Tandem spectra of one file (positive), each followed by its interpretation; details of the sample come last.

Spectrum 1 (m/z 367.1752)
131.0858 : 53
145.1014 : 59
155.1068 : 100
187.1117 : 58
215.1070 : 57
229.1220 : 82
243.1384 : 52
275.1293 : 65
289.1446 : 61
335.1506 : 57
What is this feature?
Ion formula C19H27O7+; adduct and structure open. It comes off at 480 s.
Peaks: 131.0858 C10H11+; 145.1014 C11H13+; 155.1068 C9H15O2+; 187.1117 C13H15O+; 215.1070 C14H15O2+; 243.1384 C16H19O2+; 275.1293 C16H19O4+ loss of C3H8O3; 289.1446 C17H21O4+ loss of C2H6O3; 335.1506 C18H23O6+ loss of CH4O

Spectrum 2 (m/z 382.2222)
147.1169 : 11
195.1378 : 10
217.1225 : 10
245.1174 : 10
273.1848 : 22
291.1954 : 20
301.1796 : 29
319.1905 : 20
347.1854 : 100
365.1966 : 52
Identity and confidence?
C20H32NO6+; most likely C20H28O6 as [M+NH4]+. No structure assigned. It comes off at 482 s.
Peaks: 147.1169 C11H15+; 195.1378 C12H19O2+; 217.1225 C14H17O2+; 319.1905 C19H27O4+ loss of CH5NO2; 347.1854 C20H27O5+ loss of H2O + NH3; 365.1966 C20H29O6+ loss of NH3

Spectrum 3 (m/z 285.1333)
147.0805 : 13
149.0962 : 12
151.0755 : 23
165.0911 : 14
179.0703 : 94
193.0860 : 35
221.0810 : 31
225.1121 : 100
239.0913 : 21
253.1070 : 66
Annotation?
C14H21O6+; most likely C14H20O6 as [M+H]+. No structure assigned. It comes off at 484 s.
Peaks: 147.0805 C10H11O+; 149.0962 C10H13O+; 151.0755 C9H11O2+; 165.0911 C10H13O2+; 179.0703 C10H11O3+; 193.0860 C11H13O3+ loss of C3H8O3; 221.0810 C12H13O4+ loss of C2H8O2; 225.1121 C12H17O4+ loss of C2H4O2; 239.0913 C12H15O5+ loss of C2H6O; 253.1070 C13H17O5+ loss of CH4O

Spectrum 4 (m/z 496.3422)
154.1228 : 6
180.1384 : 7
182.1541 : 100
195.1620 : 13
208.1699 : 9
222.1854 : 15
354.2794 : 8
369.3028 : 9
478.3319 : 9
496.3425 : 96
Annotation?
Ion formula C31H46NO4+; adduct and structure open. It comes off at 485 s.
Peaks: 154.1228 C9H16NO+; 180.1384 C11H18NO+; 182.1541 C11H20NO+; 208.1699 C13H22NO+; 222.1854 C14H24NO+; 354.2794 C24H36NO+; 478.3319 C31H44NO3+ loss of H2O; 496.3425 C31H46NO4+ (precursor)

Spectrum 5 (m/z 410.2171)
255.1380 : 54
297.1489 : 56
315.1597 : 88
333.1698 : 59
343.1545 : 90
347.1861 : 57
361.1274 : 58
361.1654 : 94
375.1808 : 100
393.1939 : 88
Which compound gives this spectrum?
C21H32NO7+; most likely C21H28O7 as [M+NH4]+. No structure assigned. It comes off at 487 s.
Peaks: 297.1489 C19H21O3+; 315.1597 C19H23O4+ loss of C2H9NO3; 333.1698 C19H25O5+ loss of C2H7NO2; 343.1545 C20H23O5+ loss of CH9NO2; 347.1861 C20H27O5+ loss of CH5NO2; 361.1654 C20H25O6+ loss of CH7NO; 375.1808 C21H27O6+ loss of H2O + NH3

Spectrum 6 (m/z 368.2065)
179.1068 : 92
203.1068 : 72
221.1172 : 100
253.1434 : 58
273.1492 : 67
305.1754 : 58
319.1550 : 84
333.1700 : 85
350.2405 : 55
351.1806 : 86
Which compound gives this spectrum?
Ion formula C19H30NO6+; adduct and structure open. It comes off at 488 s.
Peaks: 179.1068 C11H15O2+; 203.1068 C13H15O2+; 221.1172 C13H17O3+; 253.1434 C14H21O4+; 273.1492 C17H21O3+ loss of C2H9NO3; 305.1754 C18H25O4+ loss of CH5NO2; 319.1550 C18H23O5+ loss of CH7NO; 333.1700 C19H25O5+ loss of H2O + NH3; 351.1806 C19H27O6+ loss of NH3

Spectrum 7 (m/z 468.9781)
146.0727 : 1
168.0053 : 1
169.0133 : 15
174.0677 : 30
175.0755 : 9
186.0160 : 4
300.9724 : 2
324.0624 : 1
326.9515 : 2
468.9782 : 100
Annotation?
Unknown. It comes off at 490 s.

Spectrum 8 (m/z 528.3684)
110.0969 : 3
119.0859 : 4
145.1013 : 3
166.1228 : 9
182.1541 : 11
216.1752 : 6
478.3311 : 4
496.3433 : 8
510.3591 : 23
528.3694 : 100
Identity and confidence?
Ion formula C32H50NO5+; adduct and structure open. It comes off at 491 s.
Peaks: 110.0969 C7H12N+; 119.0859 C9H11+; 145.1013 C11H13+; 166.1228 C10H16NO+; 182.1541 C11H20NO+; 216.1752 C15H22N+; 496.3433 C31H46NO4+ loss of CH4O; 510.3591 C32H48NO4+ loss of H2O; 528.3694 C32H50NO5+ (precursor)

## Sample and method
Source given for the study: environmental samples
Acquired on: Q Exactive
Preparation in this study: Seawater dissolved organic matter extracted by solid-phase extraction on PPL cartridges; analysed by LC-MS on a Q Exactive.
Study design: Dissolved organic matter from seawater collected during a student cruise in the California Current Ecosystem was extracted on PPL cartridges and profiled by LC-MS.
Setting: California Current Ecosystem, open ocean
Material: seawater dissolved organic matter
Extract: solid-phase extraction, PPL cartridge
Project: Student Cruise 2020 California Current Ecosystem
Keywords: DOM, Ocean, CCE
